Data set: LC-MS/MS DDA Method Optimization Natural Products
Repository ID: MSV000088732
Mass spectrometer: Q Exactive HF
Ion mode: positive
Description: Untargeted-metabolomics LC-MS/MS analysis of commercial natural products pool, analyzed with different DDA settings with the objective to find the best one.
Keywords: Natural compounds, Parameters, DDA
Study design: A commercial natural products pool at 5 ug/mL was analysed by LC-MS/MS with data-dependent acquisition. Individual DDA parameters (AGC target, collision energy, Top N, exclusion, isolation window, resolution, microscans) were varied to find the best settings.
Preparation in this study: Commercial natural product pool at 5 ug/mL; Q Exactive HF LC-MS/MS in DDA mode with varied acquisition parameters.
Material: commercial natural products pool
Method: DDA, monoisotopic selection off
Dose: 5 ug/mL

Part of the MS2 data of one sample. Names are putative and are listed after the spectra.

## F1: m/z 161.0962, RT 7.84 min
55.055[31] C4H7+, 79.055[37] C6H7+, 81.071[63] C6H9+, 91.055[157] C7H7+, 93.070[39] C7H9+, 105.070[528] C8H9+, 107.050[165] C7H7O+, 115.055[108] C9H7+,
117.070[155] C9H9+, 119.086[361] C9H11+, 128.062[51], 131.086[46] C10H11+, 133.065[162] C9H9O+, 133.101[399] C10H13+, 137.987[48], 143.086[127] C11H11+,
146.073[79] C10H10O+•, 161.096[999] C11H13O+ precursor
## F2: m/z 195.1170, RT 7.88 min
89.060[23], 129.070[13], 153.070[46] C12H9+, 155.085[15], 165.070[297] C13H9+, 166.078[27], 167.086[98] C13H11+, 179.086[38] C14H11+,
180.094[398] C14H12+•, 193.100[22], 195.117[999] C15H15+ precursor
## F3: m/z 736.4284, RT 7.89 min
86.061[39], 86.097[100] C5H12N+, 97.950[34], 100.076[999] C5H10NO+, 117.070[84] C9H9+, 120.081[87] C8H10N+, 144.066[324] C6H10NO3+, 154.124[41],
194.024[38], 261.161[44] C15H21N2O2+, 277.155[75] C15H21N2O3+, 285.156[40], 289.155[59] C16H21N2O3+, 390.237[42], 582.339[45], 622.751[45],
693.294[37]
## F4: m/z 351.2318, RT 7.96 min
81.071[163] C6H9+, 93.070[155] C7H9+, 95.086[203] C7H11+, 105.070[202] C8H9+, 107.086[170] C8H11+, 109.101[156] C8H13+, 119.086[147] C9H11+, 121.101[116] C9H13+,
131.086[116] C10H11+, 133.102[144] C10H13+, 135.117[253] C10H15+, 145.101[132] C11H13+, 147.117[213] C11H15+, 159.117[153] C12H15+, 161.132[260] C12H17+, 217.165[124],
333.221[121] C24H29O+, 351.232[999] C24H31O2+ precursor
## F5: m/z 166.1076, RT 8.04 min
56.050[77] C3H6N+, 58.066[44] C3H8N+, 70.065[27], 74.061[77] C3H8NO+, 84.960[86], 114.971[39], 115.965[164], 116.972[79],
118.087[840] C5H12NO2+, 122.082[44] C4H12NO3+, 128.987[63], 133.975[69], 142.967[297], 142.978[54], 143.002[161], 156.957[37],
166.108[999] C6H16NO4+ precursor
## F6: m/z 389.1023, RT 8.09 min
107.050[312] C7H7O+, 227.070[35], 255.065[999] C15H11O4+, 389.102[250] C23H17O6+ precursor
## F7: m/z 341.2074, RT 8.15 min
70.066[325] C4H8N+, 71.049[31], 86.097[267] C5H12N+, 130.087[999] C6H12NO2+, 184.133[56] C10H18NO2+
## F8: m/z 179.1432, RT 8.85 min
55.935[101], 67.055[355] C5H7+, 81.070[112] C6H9+, 95.050[999] C6H7O+, 95.086[140] C7H11+, 109.065[120] C7H9O+, 109.102[52] C8H13+, 119.086[80] C9H11+,
123.080[291] C8H11O+, 128.951[209], 132.979[73], 133.102[60] C10H13+, 137.096[89] C9H13O+, 146.962[78], 155.975[134], 155.995[78],
179.143[795] C12H19O+ precursor
## F9: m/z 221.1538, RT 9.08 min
69.070[50] C5H9+, 85.029[47] C4H5O2+, 91.058[37], 105.070[39] C8H9+, 107.086[34] C8H11+, 119.086[68] C9H11+, 133.101[173] C10H13+, 135.117[37] C10H15+,
145.101[42] C11H13+, 151.076[152] C9H11O2+, 161.133[518] C12H17+, 163.112[41] C11H15O+, 165.091[55] C10H13O2+, 175.149[46] C13H19+, 179.143[56] C12H19O+, 185.133[39] C14H17+,
203.143[42] C14H19O+, 221.154[999] C14H21O2+ precursor
## F10: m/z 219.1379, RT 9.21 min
69.071[76] C5H9+, 95.086[90] C7H11+, 107.086[73] C8H11+, 119.086[323] C9H11+, 121.101[89] C9H13+, 131.086[119] C10H11+, 133.101[587] C10H13+, 145.101[81] C11H13+,
159.117[179] C12H15+, 161.096[109] C11H13O+, 163.075[176] C10H11O2+, 173.133[509] C13H17+, 175.148[351] C13H19+, 177.091[84] C11H13O2+, 177.127[249] C12H17O+, 191.143[180] C13H19O+,
201.127[157] C14H17O+, 219.138[999] C14H19O2+ precursor
## F11: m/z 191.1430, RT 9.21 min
95.086[23] C7H11+, 107.086[43] C8H11+, 109.102[18] C8H13+, 121.101[39] C9H13+, 123.081[22] C8H11O+, 131.086[33] C10H11+, 133.101[38] C10H13+, 135.081[119] C9H11O+,
135.117[18] C10H15+, 145.101[20] C11H13+, 147.117[27] C11H15+, 149.096[61] C10H13O+, 149.132[32] C11H17+, 158.109[19] C12H14+•, 161.096[21] C11H13O+, 173.133[112] C13H17+,
176.120[41] C12H16O+•, 191.143[999] C13H19O+ precursor
## F12: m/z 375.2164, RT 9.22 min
67.055[379] C5H7+, 68.058[111], 83.050[99] C5H7O+, 95.050[999] C6H7O+, 96.053[380], 119.086[48] C9H11+, 173.132[55] C13H17+, 174.136[80],
176.152[54], 177.127[35], 178.131[48], 191.143[132] C13H19O+, 192.146[169], 201.127[333] C14H17O+, 202.131[553], 242.198[40],
270.194[35], 316.198[49]
## F13: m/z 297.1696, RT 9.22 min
67.055[59] C5H7+, 95.050[117] C6H7O+, 95.086[46] C7H11+, 119.086[357] C9H11+, 121.101[44] C9H13+, 133.101[746] C10H13+, 135.117[69] C10H15+, 147.117[73] C11H15+,
161.132[89] C12H17+, 173.132[312] C13H17+, 175.148[318] C13H19+, 191.143[999] C13H19O+, 201.127[154] C14H17O+, 209.153[233] C13H21O2+, 219.138[831] C14H19O2+, 237.148[81] C14H21O3+,
255.159[118] C14H23O4+, 269.190[89]
## F14: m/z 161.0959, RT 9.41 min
55.019[11], 69.034[11], 79.055[11], 91.055[25] C7H7+, 93.070[31] C7H9+, 105.070[320] C8H9+, 115.054[12], 119.086[52] C9H11+,
119.957[30], 121.065[45] C8H9O+, 128.062[11], 133.065[112] C9H9O+, 133.101[204] C10H13+, 137.968[11], 143.086[34] C11H11+, 146.073[104] C10H10O+•,
161.096[999] C11H13O+ precursor
## F15: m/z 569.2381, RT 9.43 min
93.070[82] C7H9+, 95.050[107] C6H7O+, 105.034[999] C7H5O+, 105.070[154] C8H9+, 107.086[90] C8H11+, 119.086[87] C9H11+, 121.065[129] C8H9O+, 121.102[108] C9H13+,
123.080[109] C8H11O+, 133.065[240] C9H9O+, 147.080[106] C10H11O+, 149.060[107] C9H9O2+, 149.096[146] C10H13O+, 151.075[110] C9H11O2+, 159.081[85] C11H11O+, 161.096[82] C11H13O+,
263.143[95] C19H19O+, 309.147[88]
## F16: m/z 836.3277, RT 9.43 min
91.054[47] C7H7+, 95.050[37] C6H7O+, 105.034[999] C7H5O+, 105.070[41] C8H9+, 118.065[109] C8H8N+, 122.060[237] C7H8NO+, 133.102[44] C10H13+, 149.060[42] C9H9O2+,
159.081[51] C11H11O+, 161.097[37] C11H13O+, 211.112[36] C15H15O+, 237.128[38] C17H17O+, 240.102[198] C15H14NO2+, 263.141[51], 281.155[41] C19H21O2+, 286.107[38] C16H16NO4+,
309.149[71] C20H21O3+, 327.161[48]
## F17: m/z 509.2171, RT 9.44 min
53.039[44] C4H5+, 57.070[79] C4H9+, 74.097[845], 95.049[46] C6H7O+, 105.034[999] C7H5O+, 105.070[94] C8H9+, 119.086[113] C9H11+, 133.065[84] C9H9O+,
169.101[64] C13H13+, 183.117[45] C14H15+, 197.095[52], 199.110[45], 206.108[71], 209.132[50] C16H17+, 221.133[76] C17H17+, 223.111[56] C16H15O+,
224.120[80], 303.317[107]
## F18: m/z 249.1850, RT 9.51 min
67.055[21] C5H7+, 71.050[168] C4H7O+, 81.070[30] C6H9+, 95.086[31] C7H11+, 97.980[22], 109.101[31] C8H13+, 121.101[256] C9H13+, 123.117[38] C9H15+,
133.101[33] C10H13+, 135.117[62] C10H15+, 147.117[25] C11H15+, 149.097[28] C10H13O+, 161.133[31] C12H17+, 163.112[62] C11H15O+, 179.143[373] C12H19O+, 203.181[23] C15H23+,
231.175[128] C16H23O+, 249.185[999] C16H25O2+ precursor
## F19: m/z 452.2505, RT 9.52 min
74.097[149] C4H12N+, 84.081[791] C5H10N+, 86.940[57], 155.118[83] C8H15N2O+, 167.081[380] C8H11N2O2+, 183.113[126] C9H15N2O2+, 195.077[229] C9H11N2O3+, 222.124[240] C11H16N3O2+,
222.184[66], 234.125[235] C12H16N3O2+, 252.134[999] C12H18N3O3+, 270.145[179] C12H20N3O4+, 278.151[59] C14H20N3O3+, 280.129[633] C13H18N3O4+, 303.338[73], 320.684[63],
363.202[64], 434.235[138]
## F20: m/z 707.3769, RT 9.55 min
58.066[155] C3H8N+, 70.066[427] C4H8N+, 86.061[393] C4H8NO+, 95.086[157] C7H11+, 114.055[999] C5H8NO2+, 115.059[143], 116.071[230] C5H10NO2+, 123.081[948] C8H11O+,
124.084[234], 183.113[249] C9H15N2O2+, 242.154[160] C16H20NO+, 252.135[472] C12H18N3O3+, 253.138[239], 270.148[248] C15H18N4O+•, 271.151[171], 280.129[152] C11H16N6O3+•,
409.230[138] C16H33N4O8+, 421.229[144]

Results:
F1 (161.0962): Composition C11H13O+; not identified further.
F2 (195.1170): Composition C15H15+; not identified further.
F3 (736.4284): C40H58N5O8+; most likely C40H57N5O8 as [M+H]+. No structure assigned. Estimated probability 0.96.
Structure candidates, most likely first: 0.12 CC(C)CC(NC(=O)C(CCc1ccccc1)NC(=O)C[N+]1([O-])CCOCC1)C(=O)NC(Cc1ccccc1)C(=O)NC(CC(C)C)C(=O)C1(C)CO1 as [M+H]+ (in silico); 0.04 CC(C)CC(NC(=O)C(CCc1ccccc1)NC(=O)CN1CCOCC1)C(=O)NC(Cc1ccccc1)C(=O)NC(CC(C)C)C(=O)C1(CO)CO1 as [M+H]+; 0.03 COC(=O)C=CC(CC(C)C)NC(=O)C(Cc1ccccc1)NC(=O)C(CC(C)C)NC(=O)C(CCc1ccccc1)NC(=O)C[N+]1([O-])CCOCC1 as [M+H]+ (in silico); 0.03 CC(C)CC(NC(=O)C(CCc1ccccc1)NC(=O)C[N+]1([O-])CCOCC1)C(=O)NC(Cc1ccccc1)C(=O)NC(CC(C)C)C(=O)C(C)(O)CO as [M+H-H2O]+ (in silico); 0.78 something else
F4 (351.2318): Composition C24H31O2+; not identified further.
F5 (166.1076): Composition C6H16NO4+; not identified further. Estimated probability 0.93.
Structure candidates for C6H15NO4 [M+H]+, most likely first: 0.48 2-hydroxy-N,N-bis(2-hydroxyethyl)ethanamine oxide, [O-][N+](CCO)(CCO)CCO; 0.52 something else
F6 (389.1023): C23H17O6+; most likely C23H16O6 as [M+H]+. No structure assigned. Class: Isoflavonoids. Estimated probability 0.99.
F7 (341.2074): C17H29N2O5+; most likely C17H28N2O5 as [M+H]+. No structure assigned. Class: Carboxylic acids and derivatives. Estimated probability 0.98.
F8 (179.1432): Composition C12H19O+; not identified further.
Structure candidates for C12H18O [M+H]+, most likely first: 0.07 CCCCCCCC1=CC=CC1=O (in silico); 0.03 3a,7,7-trimethyl-4,5,6,7a-tetrahydroinden-1-one, CC1(C)CCCC2(C)C=CC(=O)C12; 0.90 something else
F9 (221.1538): Composition C14H21O2+; not identified further.
F10 (219.1379): Composition C14H19O2+; not identified further. Estimated probability 1.00.
F11 (191.1430): Composition C13H19O+; not identified further. Estimated probability 1.00.
F12 (375.2164): Composition C22H31O5+; not identified further. Estimated probability 0.99.
Structure candidates for C22H34O7 [M+H-2H2O]+, most likely first: 0.11 Forskolin, C=CC1(C)CC(=O)C2(O)C(C)(O1)C(OC(C)=O)C(O)C1C(C)(C)CCC(O)C12C; 0.89 something else
F13 (297.1696): Composition C16H25O5+; not identified further. Estimated probability 0.99.
F14 (161.0959): Composition C11H13O+; not identified further.
Structure candidates, most likely first: 0.04 2,8-dimethyl-3,4-dihydro-2H-chromen-4-ol, Cc1cccc2c1OC(C)CC2O as [M+H-H2O]+; 0.03 2,6-dimethyl-2H-chromene, Cc1ccc2c(c1)C=CC(C)O2 as [M+H]+; 0.03 2,7-dimethyl-2H-chromene, Cc1ccc2c(c1)OC(C)C=C2 as [M+H]+; 0.03 Cc1ccc2c(c1)C(O)C(C)CO2 as [M+H-H2O]+ (in silico); 0.87 something else
F15 (569.2381): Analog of Baccatin III (CC(=O)OC1=C2C(C)C(O)CC(O)(C(OC(=O)c3ccccc3)C3C4(OC(C)=O)COC4CC(O)C3(C)C1=O)C2(C)C); mass difference -18.0106, -H2O. Ion formula C31H37O10+. Likely change: water lost: an anhydro form, or an in-source dehydration ion of the same compound. The scaffold is a hypothesis.
F16 (836.3277): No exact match. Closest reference: Taxol, CC(=O)OC1=C2C(C)C(OC(=O)C(O)C(NC(=O)c3ccccc3)c3ccccc3)CC(O)(C(OC(=O)c3ccccc3)C3C4(OC(C)=O)COC4CC(O)C3(C)C1=O)C2(C)C ([M+H]+ 854.3382), shifted by -18.0106 (-H2O). That gives C47H50NO13+. Suggests water lost: an anhydro form, or an in-source dehydration ion of the same compound. Treat the relationship as a lead only.
F17 (509.2171): Composition C29H33O8+; not identified further.
Structure candidates, most likely first: 0.04 CC(=O)OC12COC1CC1CC13C(=O)C(O)C1=C(C)C(O)CC(O)(C(OC(=O)c4ccccc4)C23)C1(C)C as [M+H-H2O]+; 0.04 10-Deacetylbaccatin III, CC(=O)OC12COC1CC(O)C1(C)C(=O)C(O)C3=C(C)C(O)CC(O)(C(OC(=O)c4ccccc4)C21)C3(C)C as [M+H-2H2O]+; 0.03 CC(=O)OC12COC1CC(O)C1(C)C(=O)C(O)C3=C(C)C=CC(O)(C(OC(=O)c4ccccc4)C21)C3(C)C as [M+H-H2O]+; 0.89 something else
F18 (249.1850): C16H25O2+; most likely C16H24O2 as [M+H]+. No structure assigned.
F19 (452.2505): Composition C21H34N5O6+; not identified further.
F20 (707.3769): C37H51N6O8+; most likely C37H50N6O8 as [M+H]+. No structure assigned. Class: Peptidomimetics.
Structure candidates for C37H50N6O8 [M+H]+, most likely first: 0.19 CCCC=CC=CC(=O)NC(Cc1ccccc1)C(=O)NC1COC(=O)C2CCCN2C(=O)C(C)NC(=O)C(C)N(C)C(=O)C2CCCN2C1=O (in silico); 0.81 something else
